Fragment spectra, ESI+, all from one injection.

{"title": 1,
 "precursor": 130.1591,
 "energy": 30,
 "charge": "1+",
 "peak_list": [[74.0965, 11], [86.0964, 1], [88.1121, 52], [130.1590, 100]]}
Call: The ion is C8H20N+. Class: Organonitrogen compounds. (p = 1.00). RT = 400 s.
Fragment ions: 130.1590 precursor | 88.1121 C5H14N+ loss of C3H6 | 74.0965 C4H12N+ loss of C4H8

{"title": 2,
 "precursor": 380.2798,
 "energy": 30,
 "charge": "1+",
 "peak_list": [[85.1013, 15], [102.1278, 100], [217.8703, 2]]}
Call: Tentative composition C22H38NO4+. (p = 0.74). RT = 400 s.
Fragment ions: 102.1278 C6H16N+ | 85.1013 C6H13+

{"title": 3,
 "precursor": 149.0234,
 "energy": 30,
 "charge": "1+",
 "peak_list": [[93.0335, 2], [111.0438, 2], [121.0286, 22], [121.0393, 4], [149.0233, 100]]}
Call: The ion is C8H5O3+. (p = 1.00). RT = 401 s.
Fragment ions: 149.0233 precursor | 121.0286 C7H5O2+ loss of CO | 93.0335 C6H5O+ loss of C2O2

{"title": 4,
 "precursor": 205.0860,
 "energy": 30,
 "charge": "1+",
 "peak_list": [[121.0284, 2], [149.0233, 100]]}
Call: The ion is C12H13O3+. (p = 0.99). RT = 401 s.
Fragment ions: 149.0233 C8H5O3+ loss of C4H8

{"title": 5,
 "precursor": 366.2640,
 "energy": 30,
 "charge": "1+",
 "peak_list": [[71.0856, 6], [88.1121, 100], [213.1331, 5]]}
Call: The ion is C21H36NO4+. (p = 0.92). RT = 401 s.
Fragment ions: 88.1121 C5H14N+ | 71.0856 C5H11+

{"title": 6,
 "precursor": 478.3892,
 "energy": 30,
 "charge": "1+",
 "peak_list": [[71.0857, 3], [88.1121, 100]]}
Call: The ion is C29H52NO4+. Class: Steroids and steroid derivatives. (p = 0.93). RT = 401 s.
Fragment ions: 88.1121 C5H14N+

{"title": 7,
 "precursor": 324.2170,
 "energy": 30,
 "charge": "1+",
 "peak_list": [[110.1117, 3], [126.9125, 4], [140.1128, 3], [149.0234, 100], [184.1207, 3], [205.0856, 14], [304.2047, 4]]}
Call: The ion is C18H30NO4+. Class: Benzene and substituted derivatives. (p = 0.96). RT = 402 s.
Fragment ions: 149.0234 C8H5O3+ loss of C10H25NO

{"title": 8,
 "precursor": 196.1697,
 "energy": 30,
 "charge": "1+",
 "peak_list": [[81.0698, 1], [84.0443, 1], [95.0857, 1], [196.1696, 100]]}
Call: The ion is C12H22NO+. (p = 1.00). RT = 402 s.
Fragment ions: 196.1696 precursor | 95.0857 C7H11+ loss of C5H11NO | 84.0443 C4H6NO+ loss of C8H16 | 81.0698 C6H9+ loss of C6H13NO

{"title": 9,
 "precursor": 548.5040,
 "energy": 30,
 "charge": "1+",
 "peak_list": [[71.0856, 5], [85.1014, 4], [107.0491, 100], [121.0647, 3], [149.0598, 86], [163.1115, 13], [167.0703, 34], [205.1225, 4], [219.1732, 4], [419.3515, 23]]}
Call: The ion is C35H66NO3+. Class: Fatty Acyls. (p = 0.99). RT = 402 s.
Fragment ions: 419.3515 C27H47O3+ loss of C8H19N | 205.1225 C13H17O2+ | 167.0703 C9H11O3+ | 163.1115 C11H15O+ | 149.0598 C9H9O2+ | 107.0491 C7H7O+ | 85.1014 C6H13+ | 71.0856 C5H11+

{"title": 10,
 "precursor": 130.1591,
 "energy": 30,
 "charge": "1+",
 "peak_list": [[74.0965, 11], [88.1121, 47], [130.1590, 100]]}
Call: The ion is C8H20N+. Class: Organonitrogen compounds. (p = 1.00). RT = 402 s.
Fragment ions: 130.1590 precursor | 88.1121 C5H14N+ loss of C3H6 | 74.0965 C4H12N+ loss of C4H8

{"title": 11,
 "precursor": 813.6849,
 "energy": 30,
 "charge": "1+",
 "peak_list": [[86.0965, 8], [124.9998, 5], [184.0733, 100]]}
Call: [M+H]+ of SM 42:2;O2, C47H93N2O6P. (p = 0.98). RT = 403 s.
Fragment ions: 184.0733 C5H15NO4P+ | 124.9998 C2H6O4P+ | 86.0965 C5H12N+

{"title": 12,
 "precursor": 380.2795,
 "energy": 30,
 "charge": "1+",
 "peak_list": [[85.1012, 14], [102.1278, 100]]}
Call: The ion is C22H38NO4+. (p = 0.93). RT = 403 s.
Fragment ions: 102.1278 C6H16N+ | 85.1012 C6H13+

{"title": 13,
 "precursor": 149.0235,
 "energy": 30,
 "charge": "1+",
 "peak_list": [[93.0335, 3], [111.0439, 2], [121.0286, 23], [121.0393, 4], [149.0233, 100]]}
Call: The ion is C8H5O3+. (p = 1.00). RT = 403 s.
Fragment ions: 149.0233 precursor | 121.0286 C7H5O2+ loss of CO | 93.0335 C6H5O+ loss of C2O2

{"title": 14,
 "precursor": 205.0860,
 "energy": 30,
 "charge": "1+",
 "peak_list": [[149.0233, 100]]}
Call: The ion is C12H13O3+. (p = 0.99). RT = 404 s.
Fragment ions: 149.0233 C8H5O3+ loss of C4H8

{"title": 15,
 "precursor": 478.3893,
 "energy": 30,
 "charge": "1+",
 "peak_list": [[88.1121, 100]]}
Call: The ion is C29H52NO4+. Class: Steroids and steroid derivatives. (p = 0.94). RT = 404 s.
Fragment ions: 88.1121 C5H14N+

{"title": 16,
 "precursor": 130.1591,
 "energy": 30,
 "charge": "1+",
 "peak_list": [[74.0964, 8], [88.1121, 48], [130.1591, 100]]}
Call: The ion is C8H20N+. Class: Organonitrogen compounds. (p = 1.00). RT = 405 s.
Fragment ions: 130.1591 precursor | 88.1121 C5H14N+ loss of C3H6 | 74.0964 C4H12N+ loss of C4H8

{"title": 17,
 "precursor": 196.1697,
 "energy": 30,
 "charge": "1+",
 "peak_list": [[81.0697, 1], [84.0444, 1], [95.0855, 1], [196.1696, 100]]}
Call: The ion is C12H22NO+. (p = 1.00). RT = 405 s.
Fragment ions: 196.1696 precursor | 95.0855 C7H11+ loss of C5H11NO | 84.0444 C4H6NO+ loss of C8H16 | 81.0697 C6H9+ loss of C6H13NO

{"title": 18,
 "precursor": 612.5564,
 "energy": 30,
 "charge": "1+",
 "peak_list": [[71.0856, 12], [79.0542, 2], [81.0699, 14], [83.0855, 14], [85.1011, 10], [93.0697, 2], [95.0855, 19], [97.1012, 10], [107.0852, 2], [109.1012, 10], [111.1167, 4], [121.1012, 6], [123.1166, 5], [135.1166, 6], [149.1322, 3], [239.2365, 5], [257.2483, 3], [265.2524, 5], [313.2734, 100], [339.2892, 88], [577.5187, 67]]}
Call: Level 3: DG 16:0_18:1 | C37H70O5 | [M+NH4]+. Double-bond positions are not determined. RT = 405 s.
Fragment ions: 577.5187 C37H69O4+ loss of H2O + NH3 | 339.2892 C21H39O3+ | 313.2734 C19H37O3+ | 265.2524 C18H33O+ | 239.2365 C16H31O+ | 135.1166 C10H15+ | 123.1166 C9H15+ | 121.1012 C9H13+ | 109.1012 C8H13+ | 97.1012 C7H13+ | 95.0855 C7H11+ | 85.1011 C6H13+ | 83.0855 C6H11+ | 81.0699 C6H9+ | 71.0856 C5H11+

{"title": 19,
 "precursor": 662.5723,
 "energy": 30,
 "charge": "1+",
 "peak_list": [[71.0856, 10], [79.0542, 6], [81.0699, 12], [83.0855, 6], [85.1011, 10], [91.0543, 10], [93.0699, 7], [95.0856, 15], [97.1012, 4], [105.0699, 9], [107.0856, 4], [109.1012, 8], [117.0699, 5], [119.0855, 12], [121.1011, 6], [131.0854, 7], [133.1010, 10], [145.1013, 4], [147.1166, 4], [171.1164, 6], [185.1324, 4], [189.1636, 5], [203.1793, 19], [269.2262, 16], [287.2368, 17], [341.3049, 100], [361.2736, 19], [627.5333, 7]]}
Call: Head-group and chain ions give diacylglycerol: DG 18:0_20:4, C41H72O5, [M+NH4]+. Double-bond positions are not determined. RT = 406 s.
Fragment ions: 627.5333 C41H71O4+ loss of H2O + NH3 | 361.2736 C23H37O3+ | 341.3049 C21H41O3+ | 287.2368 C20H31O+ | 269.2262 C20H29+ | 203.1793 C15H23+ | 189.1636 C14H21+ | 185.1324 C14H17+ | 171.1164 C13H15+ | 147.1166 C11H15+ | 145.1013 C11H13+ | 133.1010 C10H13+ | 131.0854 C10H11+ | 121.1011 C9H13+ | 119.0855 C9H11+ | 117.0699 C9H9+ | 109.1012 C8H13+ | 107.0856 C8H11+ | 105.0699 C8H9+ | 97.1012 C7H13+ | 95.0856 C7H11+ | 93.0699 C7H9+ | 91.0543 C7H7+ | 85.1011 C6H13+ | 83.0855 C6H11+ | 81.0699 C6H9+ | 79.0542 C6H7+ | 71.0856 C5H11+

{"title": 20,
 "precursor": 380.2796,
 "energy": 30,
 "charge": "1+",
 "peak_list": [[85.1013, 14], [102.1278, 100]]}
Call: The ion is C22H38NO4+. (p = 0.93). RT = 406 s.
Fragment ions: 102.1278 C6H16N+ | 85.1013 C6H13+

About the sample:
Source: Homo sapiens
Instrument: Thermo Q Exactive HF hybrid Orbitrap
Material: iPSC-derived cardiomyocytes
Mass range: lowmz
Genotype: HADHA mutant
Time: 6 days
Method: reversed phase C18, positive mode
Treatment: fatty acid supplementation
Dataset: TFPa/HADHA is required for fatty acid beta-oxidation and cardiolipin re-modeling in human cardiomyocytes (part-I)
